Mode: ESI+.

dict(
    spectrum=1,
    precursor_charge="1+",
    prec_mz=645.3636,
    ions=[(81.0705, 49, "C6H9+"), (93.0704, 28, "C7H9+"), (95.0860, 46, "C7H11+"), (105.0703, 37, "C8H9+"), (107.0859, 43, "C8H11+"), (119.0858, 61, "C9H11+"), (121.1015, 30, "C9H13+"), (131.0858, 27, "C10H11+"), (133.1012, 28, "C10H13+"), (145.1012, 49, "C11H13+"), (147.1169, 29, "C11H15+"), (159.1169, 46, "C12H15+"), (161.1325, 27, "C12H17+"), (173.1326, 35, "C13H17+"), (175.1481, 37, "C13H19+"), (185.1325, 27, "C14H17+"), (187.1482, 50, "C14H19+"), (191.1430, 59, "C13H19O+"), (201.1638, 35, "C15H21+"), (411.3258, 30, "C28H43O2+"), (457.3314, 100, "C29H45O4+ (loss of C7H8O6)"), (487.3419, 32, "C30H47O5+ (loss of C6H6O5)")]
)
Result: Ion formula C36H53O10+; adduct and structure open. Confidence 0.97. Energy setting: 27.5.

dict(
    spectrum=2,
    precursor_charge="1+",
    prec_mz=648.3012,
    ions=[(81.0342, 16, "C5H5O+"), (97.0289, 18, "C5H5O2+"), (105.0703, 11, "C8H9+"), (107.0859, 12, "C8H11+"), (109.0288, 79, "C6H5O2+"), (119.0859, 24, "C9H11+"), (121.0286, 100, "C7H5O2+"), (121.1013, 11, "C9H13+"), (125.0962, 57, "C8H13O+"), (127.0391, 51, "C6H7O3+"), (133.1013, 23, "C10H13+"), (147.0804, 12, "C10H11O+"), (161.0963, 15, "C11H13O+"), (165.0910, 17, "C10H13O2+"), (179.1066, 12, "C11H15O2+"), (189.0909, 13, "C12H13O2+"), (207.1016, 19, "C12H15O3+"), (225.1121, 30, "C12H17O4+"), (331.1902, 11, "C20H27O4+"), (349.2011, 13, "C20H29O5+"), (457.2223, 30, "C26H33O7+ (loss of C7H13NO5)"), (475.2330, 32, "C26H35O8+ (loss of C7H11NO4)")]
)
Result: Ion C33H46NO12+, likely [M+NH4]+ of C33H42O12; structure open. Confidence 0.95. Energy setting: 27.5.

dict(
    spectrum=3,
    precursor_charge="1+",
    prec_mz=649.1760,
    ions=[(69.0342, 20, "C4H5O+"), (85.0290, 5, "C4H5O2+"), (97.0289, 57, "C5H5O2+"), (157.0496, 16, "C7H9O4+"), (217.0708, 5, "C9H13O6+"), (287.0548, 100, "C15H11O6+"), (433.1133, 6, "C21H21O10+")]
)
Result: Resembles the [M+H]+ spectrum of a known compound (CC(=O)OC1C(C)OC(Oc2c(-c3ccc(O)cc3)oc3cc(OC4OC(C)C(O)C(O)C4O)cc(O)c3c2=O)C(O)C1O, m/z 621.1814); the precursor differs by +CO. Formula C30H32O16, [M+H]+. Treat the relationship as a lead only. Energy setting: 27.5.

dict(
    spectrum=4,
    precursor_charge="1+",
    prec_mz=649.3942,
    ions=[(71.0499, 46, "C4H7O+"), (85.0291, 71, "C4H5O2+"), (95.0861, 26, "C7H11+"), (105.0703, 16, "C8H9+"), (107.0859, 26, "C8H11+"), (111.0445, 19, "C6H7O2+"), (119.0859, 32, "C9H11+"), (121.1014, 23, "C9H13+"), (129.0548, 18, "C6H9O3+"), (133.1013, 18, "C10H13+"), (145.1012, 22, "C11H13+"), (177.1639, 21, "C13H21+"), (187.1482, 39, "C14H19+"), (189.1638, 26, "C14H21+"), (201.1639, 23, "C15H21+"), (203.1795, 26, "C15H23+"), (393.3149, 20, "C28H41O+"), (411.3261, 23, "C28H43O2+"), (421.3101, 16, "C29H41O2+"), (439.3207, 27, "C29H43O3+"), (457.3315, 100, "C29H45O4+ (loss of C7H12O6)"), (631.3840, 17, "C36H55O9+ (loss of H2O)")]
)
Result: Ion C36H57O10+, likely [M+H]+ of C36H56O10; structure open. Confidence 0.93. Energy setting: 27.5.

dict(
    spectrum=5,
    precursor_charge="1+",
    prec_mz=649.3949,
    ions=[(71.0500, 44, "C4H7O+"), (85.0291, 69, "C4H5O2+"), (95.0861, 32, "C7H11+"), (105.0703, 25, "C8H9+"), (107.0859, 30, "C8H11+"), (109.1016, 20, "C8H13+"), (111.0446, 22, "C6H7O2+"), (119.0859, 40, "C9H11+"), (121.1015, 30, "C9H13+"), (133.1014, 28, "C10H13+"), (145.1013, 27, "C11H13+"), (163.1483, 20, "C12H19+"), (175.1484, 22, "C13H19+"), (177.1640, 24, "C13H21+"), (187.1483, 50, "C14H19+"), (189.1639, 32, "C14H21+"), (201.1639, 29, "C15H21+"), (203.1796, 40, "C15H23+"), (393.3152, 22, "C28H41O+"), (411.3255, 21, "C28H43O2+"), (439.3214, 25, "C29H43O3+"), (457.3316, 100, "C29H45O4+ (loss of C7H12O6)")]
)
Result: Ion C36H57O10+, likely [M+H]+ of C36H56O10; structure open. Confidence 0.92. Energy setting: 27.5.

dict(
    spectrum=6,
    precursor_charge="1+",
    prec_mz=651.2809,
    ions=[(415.1931, 9, "C28H23N4+"), (429.2127, 7, "C22H29N4O5+"), (443.2240, 5), (457.2049, 5), (471.2230, 7), (473.1972, 5), (486.2049, 5), (499.2138, 10), (517.2229, 6), (531.2382, 12, "C32H35O7+ (loss of C5H4N4)"), (559.2341, 77, "C34H31N4O4+ (loss of C3H8O3)"), (587.2301, 11, "C35H31N4O5+ (loss of C2H8O2)"), (619.2550, 100, "C36H35N4O6+ (loss of CH4O)"), (651.2815, 21, "C37H39N4O7+ (precursor)")]
)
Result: Ion C37H39N4O7+, likely [M+H]+ of C37H38N4O7; structure open. Likely class: Tetrapyrroles and derivatives. Confidence 0.96. Energy setting: 27.5.
Structure candidates for C37H38N4O7 [M+H]+, most likely first: Petasiphyll A, C=Cc1c(C)c2cc3nc(c4c5[nH]c(cc6nc(cc1[nH]2)C(C=O)=C6CC)c(C)c5C(=O)C4(OC)C(=O)OC)C(CCC(=O)OC)C3C: 0.13; C=Cc1c(C)c2cc3nc(c(C(=O)C(=O)OC)c4nc(cc5[nH]c(cc1[nH]2)c(C)c5CC)C(C)=C4C(=O)OC)C(CCC(=O)OC)=C3C (in silico): 0.05; something else: 0.82

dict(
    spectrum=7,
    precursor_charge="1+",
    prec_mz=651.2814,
    ions=[(415.1952, 6), (429.2150, 5, "C22H29N4O5+"), (471.2197, 7, "C31H27N4O+ (loss of C6H12O6)"), (486.2076, 5, "C33H28NO3+ (loss of C4H11N3O4)"), (499.2153, 9), (517.2259, 7), (531.2389, 12), (549.2489, 6), (559.2344, 81, "C34H31N4O4+ (loss of C3H8O3)"), (587.2289, 14, "C35H31N4O5+ (loss of C2H8O2)"), (619.2554, 100, "C36H35N4O6+ (loss of CH4O)"), (651.2816, 33, "C37H39N4O7+ (precursor)")]
)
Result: Ion C37H39N4O7+, likely [M+H]+ of C37H38N4O7; structure open. Likely class: Tetrapyrroles and derivatives. Confidence 0.96. Energy setting: 27.5.
Structure candidates for C37H38N4O7 [M+H]+, most likely first: Petasiphyll A, C=Cc1c(C)c2cc3nc(c4c5[nH]c(cc6nc(cc1[nH]2)C(C=O)=C6CC)c(C)c5C(=O)C4(OC)C(=O)OC)C(CCC(=O)OC)C3C: 0.13; C=Cc1c(C)c2cc3nc(c(C(=O)C(=O)OC)c4nc(cc5[nH]c(cc1[nH]2)c(C)c5CC)C(C)=C4C(=O)OC)C(CCC(=O)OC)=C3C (in silico): 0.05; something else: 0.82

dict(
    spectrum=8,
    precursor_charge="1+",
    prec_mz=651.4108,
    ions=[(55.0552, 29, "C4H7+"), (67.0551, 100, "C5H7+"), (69.0343, 25, "C4H5O+"), (69.0708, 19, "C5H9+"), (79.0549, 30, "C6H7+"), (81.0343, 46, "C5H5O+"), (81.0707, 58, "C6H9+"), (83.0499, 24, "C5H7O+"), (91.0548, 32, "C7H7+"), (93.0705, 40, "C7H9+"), (95.0861, 46, "C7H11+"), (97.0290, 18, "C5H5O2+"), (105.0703, 24, "C8H9+"), (107.0860, 26, "C8H11+"), (109.1017, 66, "C8H13+"), (119.0860, 21, "C9H11+"), (121.1013, 21, "C9H13+"), (131.0857, 19, "C10H11+"), (173.1174, 18, "C9H17O3+"), (229.1431, 34, "C12H21O4+"), (633.4005, 36, "C36H57O9+ (loss of H2O)"), (651.4093, 21, "C36H59O10+ (precursor)")]
)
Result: Ion formula C36H59O10+; adduct and structure open. Confidence 0.99. Energy setting: 27.5.

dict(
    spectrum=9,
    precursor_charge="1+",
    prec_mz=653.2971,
    ions=[(225.1387, 5, "C15H17N2+"), (447.2207, 5), (459.2226, 7), (487.2126, 11), (501.2263, 4), (519.2372, 4), (533.2533, 5), (561.2498, 89, "C34H33N4O4+ (loss of C3H8O3)"), (562.2524, 5), (589.2471, 8, "C35H33N4O5+ (loss of C2H8O2)"), (621.2705, 100, "C36H37N4O6+ (loss of CH4O)"), (622.2707, 5)]
)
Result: Ion C37H41N4O7+, likely [M+H]+ of C37H40N4O7; structure open. Likely class: Tetrapyrroles and derivatives. Confidence 0.97. Energy setting: 27.5.
Structure candidates for C37H40N4O7 [M+H]+, most likely first: C=Cc1c2[nH]c(c1C)C=C1N=C(C(=C(O)C(=O)OC)C3=NC(=CC4=NC(=C2)C(C)=C4CC)C(C)=C3C(=O)OC)C(CCC(=O)OC)C1C: 0.14; C=Cc1c(C)c2cc3nc(c4c5nc(cc6[nH]c(cc1[nH]2)c(C)c6CC)C(C)=C5C(=O)OC4(OC)C(=O)OC)C(CCC(=O)OC)C3C: 0.08; something else: 0.78

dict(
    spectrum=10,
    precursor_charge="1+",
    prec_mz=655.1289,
    ions=[(89.0391, 4, "C7H5+"), (117.0337, 5, "C8H5O+"), (135.0441, 12, "C8H7O2+"), (145.0284, 9, "C9H5O2+"), (163.0389, 100, "C9H7O3+"), (273.0392, 50, "C14H9O6+"), (301.0342, 18, "C15H9O7+"), (302.0418, 4), (463.0658, 6, "C24H15O10+ (loss of C7H12O6)")]
)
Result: Formula only (level 4): C31H26O16, [M+H]+. Energy setting: 27.5.

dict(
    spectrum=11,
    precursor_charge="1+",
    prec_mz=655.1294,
    ions=[(89.0392, 4, "C7H5+"), (117.0338, 5, "C8H5O+"), (135.0442, 12, "C8H7O2+"), (145.0285, 8, "C9H5O2+"), (163.0391, 100, "C9H7O3+"), (273.0394, 26, "C14H9O6+"), (301.0345, 8, "C15H9O7+"), (302.0421, 7)]
)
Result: Formula only (level 4): C31H26O16, [M+H]+. Energy setting: 27.5.

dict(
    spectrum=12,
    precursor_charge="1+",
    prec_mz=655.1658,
    ions=[(81.0342, 5, "C5H5O+"), (89.0391, 5, "C7H5+"), (109.0288, 7, "C6H5O2+"), (117.0338, 16, "C8H5O+"), (127.0392, 4, "C6H7O3+"), (145.0284, 44, "C9H5O2+"), (149.0598, 6, "C9H9O2+"), (163.0390, 4, "C9H7O3+"), (177.0547, 100, "C10H9O3+"), (317.0655, 19, "C16H13O7+"), (321.0968, 6, "C16H17O7+")]
)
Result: Ion formula C32H31O15+; adduct and structure open. Likely class: Flavonoids. Confidence 1.00. Energy setting: 27.5.

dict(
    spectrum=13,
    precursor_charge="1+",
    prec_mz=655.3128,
    ions=[(405.1652, 2, "C20H25N2O7+"), (407.2248, 4, "C27H27N4+"), (419.1810, 2, "C21H27N2O7+"), (420.1876, 1), (433.2066, 5), (434.2105, 4), (435.2187, 7), (447.2217, 1), (449.1934, 2), (462.2026, 4, "C26H28N3O5+ (loss of C11H15NO2)"), (463.2122, 4, "C28H31O6+ (loss of C9H12N4O)"), (477.2289, 2), (508.2465, 2, "C28H34N3O6+ (loss of C9H9NO)"), (509.2559, 2, "C31H33N4O3+ (loss of C6H10O4)"), (521.2566, 11), (549.2498, 17, "C33H33N4O4+ (loss of C4H10O3)"), (563.2667, 3, "C34H35N4O4+ (loss of C3H8O3)"), (581.2773, 3, "C34H37N4O5+ (loss of C3H6O2)"), (595.2932, 10, "C35H39N4O5+ (loss of C2H4O2)"), (609.2709, 11, "C35H37N4O6+ (loss of C2H6O)"), (623.2883, 1, "C36H39N4O6+ (loss of CH4O)"), (655.3123, 100, "C37H43N4O7+ (precursor)")]
)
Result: Ion C37H43N4O7+, likely [M+H]+ of C37H42N4O7; structure open. Likely class: Tetrapyrroles and derivatives. Confidence 0.93. Energy setting: 27.5.

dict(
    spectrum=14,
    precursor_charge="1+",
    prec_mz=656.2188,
    ions=[(97.0289, 100, "C5H5O2+"), (107.0495, 5, "C7H7O+"), (181.0496, 36, "C9H9O4+"), (211.0602, 46, "C10H11O5+"), (249.0759, 8, "C13H13O5+"), (277.0707, 24, "C14H13O6+"), (295.0813, 15, "C14H15O7+"), (313.0917, 7, "C14H17O8+")]
)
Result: Ion C29H38NO16+, likely [M+NH4]+ of C29H34O16; structure open. Likely class: Tannins. Confidence 0.95. Energy setting: 27.5.
Structure candidates for C29H34O16 [M+NH4]+, most likely first: COc1cc(C(=O)OCC2(O)COC(OC3C(Oc4ccc(C=CC(=O)O)cc4)OC(CO)C(O)C3O)C2O)cc(OC)c1O: 0.21; something else: 0.79

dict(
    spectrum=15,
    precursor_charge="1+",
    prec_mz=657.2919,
    ions=[(379.1940, 5), (421.1965, 6), (423.2189, 14), (435.2225, 8), (461.2344, 6), (477.2313, 7), (493.2159, 8), (494.2702, 5, "C33H36NO3+ (loss of C3H5N3O5)"), (495.2370, 13), (508.2478, 14), (509.2587, 13, "C33H35NO4+•"), (510.2655, 11, "C33H36NO4+ (loss of C3H5N3O4)"), (511.2710, 10), (537.2509, 16), (538.2574, 6), (553.2869, 7), (581.2762, 18, "C34H37N4O5+ (loss of C2H4O3)"), (597.2710, 46, "C34H37N4O6+ (loss of C2H4O2)"), (598.2766, 7), (613.3021, 71, "C35H41N4O6+ (loss of CO2)"), (625.2657, 100, "C35H37N4O7+ (loss of CH4O)"), (657.2930, 10, "C36H41N4O8+ (precursor)")]
)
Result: Ion C36H41N4O8+, likely [M+H]+ of C36H40N4O8; structure open. Likely class: Tetrapyrroles and derivatives. Confidence 0.91. Energy setting: 27.5.

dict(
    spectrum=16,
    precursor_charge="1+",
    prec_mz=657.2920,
    ions=[(423.2182, 14), (435.2208, 7), (461.2364, 7), (479.2517, 5), (493.2253, 5, "C30H29N4O3+ (loss of C6H12O5)"), (495.2363, 9), (508.2478, 10), (509.2584, 9), (510.2641, 8, "C33H36NO4+ (loss of C3H5N3O4)"), (511.2705, 9), (521.2548, 7), (537.2510, 13), (538.2576, 7), (553.2860, 6), (581.2760, 17, "C34H37N4O5+ (loss of C2H4O3)"), (583.2556, 5, "C33H35N4O6+ (loss of C3H6O2)"), (597.2712, 41, "C34H37N4O6+ (loss of C2H4O2)"), (598.2775, 6), (613.3024, 63, "C35H41N4O6+ (loss of CO2)"), (625.2659, 100, "C35H37N4O7+ (loss of CH4O)"), (626.2695, 5), (657.2920, 10, "C36H41N4O8+ (precursor)")]
)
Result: Ion C36H41N4O8+, likely [M+H]+ of C36H40N4O8; structure open. Likely class: Tetrapyrroles and derivatives. Confidence 0.91. Energy setting: 27.5.

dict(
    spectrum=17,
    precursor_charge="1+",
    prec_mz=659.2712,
    ions=[(108.0812, 10), (110.0968, 9), (138.0914, 12, "C8H12NO+"), (163.0391, 9), (166.0864, 13, "C9H12NO2+"), (172.0394, 24, "C10H6NO2+"), (190.0499, 21, "C10H8NO3+"), (204.0656, 38, "C11H10NO3+"), (243.1128, 12, "C14H15N2O2+"), (285.1232, 17, "C16H17N2O3+"), (287.1024, 9, "C15H15N2O4+"), (303.1339, 27, "C16H19N2O4+"), (325.1185, 23, "C18H17N2O4+"), (357.1447, 11, "C19H21N2O5+"), (386.1504, 11, "C23H20N3O3+"), (414.1442, 10, "C21H22N2O7+•"), (415.1528, 23, "C24H21N3O4+•"), (432.1555, 16, "C24H22N3O5+"), (462.1661, 14, "C25H24N3O6+ (loss of C10H15NO3)"), (474.1660, 36, "C26H24N3O6+ (loss of C9H15NO3)"), (506.1924, 9, "C27H28N3O7+ (loss of C8H11NO2)"), (627.2449, 100, "C34H35N4O8+ (loss of CH4O)")]
)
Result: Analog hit: Ep-PxB-6 | C=CC1=C(C)C(=Cc2[nH]c(C3c4[nH]c(Cc5[nH]c(C=O)c(C)c5CCO)c(C)c4C(=O)C3C(=O)OC)c(CCC(=O)O)c2C)NC1=O | [M+H]+ | delta +15.9949 | +O. Ion C35H39N4O9+, neutral C35H38N4O9. Reads as an extra oxygen (hydroxylated or oxidized form). Treat the relationship as a lead only. Energy setting: 27.5.

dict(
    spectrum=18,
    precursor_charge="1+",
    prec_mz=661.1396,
    ions=[(81.0341, 6, "C5H5O+"), (97.0289, 10, "C5H5O2+"), (109.0288, 12, "C6H5O2+"), (127.0391, 100, "C6H7O3+"), (133.0285, 6, "C8H5O2+"), (134.0363, 17, "C8H6O2+•"), (161.0233, 4, "C9H5O3+"), (162.0312, 6), (163.0391, 13, "C9H7O3+"), (187.0390, 13, "C11H7O3+"), (245.0447, 6, "C13H9O5+"), (269.0447, 4, "C15H9O5+"), (287.0549, 53, "C15H11O6+"), (535.1080, 30, "C24H23O14+ (loss of C6H6O3)")]
)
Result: Ion formula probably C30H29O17+. Confidence 0.51. Energy setting: 27.5.

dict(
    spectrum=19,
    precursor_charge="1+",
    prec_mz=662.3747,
    ions=[(57.0344, 17, "C3H5O+"), (67.0551, 35, "C5H7+"), (79.0549, 37, "C6H7+"), (81.0342, 52, "C5H5O+"), (81.0705, 28, "C6H9+"), (83.0498, 17, "C5H7O+"), (83.0862, 19, "C6H11+"), (85.0291, 18, "C4H5O2+"), (91.0548, 27, "C7H7+"), (93.0704, 41, "C7H9+"), (95.0497, 26, "C6H7O+"), (105.0703, 17, "C8H9+"), (107.0860, 25, "C8H11+"), (119.0858, 17, "C9H11+"), (135.1169, 34, "C10H15+"), (193.1224, 36, "C12H17O2+"), (211.1328, 45, "C12H19O3+"), (255.1592, 71, "C14H23O4+"), (267.1593, 27, "C15H23O4+"), (285.1696, 26, "C15H25O5+"), (447.2742, 82), (465.2850, 100, "C26H41O7+ (loss of C6H15NO6)")]
)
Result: Ion C32H56NO13+, likely [M+NH4]+ of C32H52O13; structure open. Confidence 0.93. Energy setting: 27.5.

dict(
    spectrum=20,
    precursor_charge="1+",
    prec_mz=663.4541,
    ions=[(57.0708, 51), (91.0548, 6), (147.1172, 5), (233.0366, 6), (251.0470, 14), (327.0783, 100, "C18H16O4P+"), (383.1410, 76, "C22H24O4P+"), (439.2038, 76, "C26H32O4P+"), (495.2666, 64, "C30H40O4P+ (loss of C12H24)"), (551.3294, 85, "C34H48O4P+ (loss of C8H16)"), (552.3361, 4), (607.3914, 80, "C38H56O4P+ (loss of C4H8)"), (608.3960, 4), (663.4544, 21, "C42H64O4P+ (precursor)")]
)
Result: [M+H]+ of C42H63O4P. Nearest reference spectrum Tris(2,4-di-tert-butylphenyl)phosphate, CC(C)(C)c1ccc(OP(=O)(Oc2ccc(C(C)(C)C)cc2C(C)(C)C)Oc2ccc(C(C)(C)C)cc2C(C)(C)C)c(C(C)(C)C)c1; the fit is partial, so an isomer is as likely. Belongs to Organic acids and derivatives / Organic phosphoric acids and derivatives. Energy setting: 27.5.

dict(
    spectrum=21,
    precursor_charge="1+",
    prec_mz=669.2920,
    ions=[(393.2076, 3), (419.1870, 3), (420.1949, 3), (421.2029, 6), (433.2131, 2, "C26H29N2O4+"), (447.1722, 2, "C29H23N2O3+"), (448.1863, 3, "C25H26N3O5+"), (449.1971, 5), (461.2016, 2, "C34H25N2+"), (477.1899, 3, "C26H27N3O6+•"), (489.1908, 2), (507.2418, 5), (535.2344, 9), (549.2520, 4, "C33H33N4O4+ (loss of C4H8O4)"), (563.2289, 15, "C33H31N4O5+ (loss of C4H10O3)"), (577.2449, 5, "C34H33N4O5+ (loss of C3H8O3)"), (581.2799, 3, "C36H39NO6+•"), (595.2546, 4, "C34H35N4O6+ (loss of C3H6O2)"), (609.2707, 5, "C35H37N4O6+ (loss of C2H4O2)"), (623.2502, 7, "C35H35N4O7+ (loss of C2H6O)"), (637.2642, 2), (669.2919, 100, "C37H41N4O8+ (precursor)")]
)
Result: Ion C37H41N4O8+, likely [M+H]+ of C37H40N4O8; structure open. Likely class: Tetrapyrroles and derivatives. Confidence 0.96. Energy setting: 27.5.

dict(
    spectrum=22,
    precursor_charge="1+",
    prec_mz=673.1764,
    ions=[(61.0293, 5, "C2H5O2+"), (85.0291, 4, "C4H5O2+"), (105.0703, 4, "C8H9+"), (131.0493, 8, "C9H7O+"), (132.0570, 8), (153.0184, 5, "C7H5O4+"), (161.0598, 9, "C10H9O2+"), (163.0390, 5, "C9H7O3+"), (167.0705, 5, "C9H11O3+"), (177.0547, 5, "C10H9O3+"), (192.0782, 9), (217.0497, 7, "C12H9O4+"), (245.0443, 6, "C13H9O5+"), (273.0393, 12, "C14H9O6+"), (301.0342, 8, "C15H9O7+"), (327.0499, 6, "C17H11O7+"), (357.0604, 4, "C18H13O8+"), (461.0872, 9, "C25H17O9+"), (511.1237, 100, "C26H23O11+ (loss of C6H10O5)"), (512.1266, 4)]
)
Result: Ion C32H33O16+, likely [M+H]+ of C32H32O16; structure open. Confidence 0.99. Energy setting: 27.5.

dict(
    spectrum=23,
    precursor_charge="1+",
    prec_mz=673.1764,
    ions=[(61.0293, 5, "C2H5O2+"), (85.0291, 4, "C4H5O2+"), (105.0703, 4, "C8H9+"), (131.0493, 8, "C9H7O+"), (132.0570, 8), (153.0184, 5, "C7H5O4+"), (161.0598, 9, "C10H9O2+"), (163.0390, 5, "C9H7O3+"), (167.0705, 5, "C9H11O3+"), (177.0547, 5, "C10H9O3+"), (192.0782, 9), (217.0497, 7, "C12H9O4+"), (245.0443, 6, "C13H9O5+"), (273.0393, 12, "C14H9O6+"), (301.0342, 8, "C15H9O7+"), (327.0499, 6, "C17H11O7+"), (357.0604, 4, "C18H13O8+"), (461.0872, 9, "C25H17O9+"), (511.1237, 100, "C26H23O11+ (loss of C6H10O5)"), (512.1266, 4)]
)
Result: Ion C32H33O16+, likely [M+H]+ of C32H32O16; structure open. Confidence 0.99. Energy setting: 27.5.

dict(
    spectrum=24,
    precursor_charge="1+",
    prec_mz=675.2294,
    ions=[(385.1296, 11, "C21H21O7+"), (399.1453, 20, "C22H23O7+"), (400.1532, 54, "C22H24O7+•"), (413.1619, 18, "C23H25O7+"), (414.1690, 21, "C23H26O7+•"), (428.1855, 15, "C24H28O7+•"), (429.1926, 40, "C24H29O7+"), (444.1431, 12, "C23H24O9+•"), (455.1714, 17, "C25H27O8+"), (473.1823, 21, "C25H29O9+"), (483.1653, 11, "C26H27O9+ (loss of C7H12O6)"), (501.1740, 13), (539.1926, 11, "C29H31O10+ (loss of C4H8O5)"), (543.2239, 12, "C29H35O10+ (loss of C4H4O5)"), (544.2322, 31, "C29H36O10+•"), (560.2274, 11, "C29H36O11+•"), (571.2190, 55, "C30H35O11+ (loss of C3H4O4)"), (572.2229, 13), (588.2219, 100, "C30H36O12+•"), (629.2245, 15, "C32H37O13+ (loss of CH2O2)"), (657.2189, 18, "C33H37O14+ (loss of H2O)"), (675.2304, 22, "C33H39O15+ (precursor)")]
)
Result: Formula only (level 4): C33H38O15, [M+H]+. Energy setting: 27.5.

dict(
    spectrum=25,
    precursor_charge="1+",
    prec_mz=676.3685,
    ions=[(81.0342, 18, "C5H5O+"), (93.0704, 17, "C7H9+"), (95.0861, 17, "C7H11+"), (97.0289, 20, "C5H5O2+"), (105.0702, 26, "C8H9+"), (107.0860, 26, "C8H11+"), (109.0288, 56, "C6H5O2+"), (109.1015, 32, "C8H13+"), (111.0445, 20, "C6H7O2+"), (119.0857, 51, "C9H11+"), (127.0391, 52, "C6H7O3+"), (133.1013, 39, "C10H13+"), (147.0803, 24, "C10H11O+"), (161.0962, 28, "C11H13O+"), (165.0911, 34, "C10H13O2+"), (179.1065, 22, "C11H15O2+"), (189.0909, 19, "C12H13O2+"), (207.1015, 31, "C12H15O3+"), (225.1121, 100, "C12H17O4+"), (315.1955, 31, "C20H27O3+"), (441.2270, 26, "C26H33O6+"), (459.2374, 21, "C26H35O7+")]
)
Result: Ion C36H54NO11+, likely [M+NH4]+ of C36H50O11; structure open. Likely class: Prenol lipids. Confidence 0.92. Energy setting: 27.5.

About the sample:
Organism listed for the study: Solidago canadensis
MS platform: Q Exactive
Project: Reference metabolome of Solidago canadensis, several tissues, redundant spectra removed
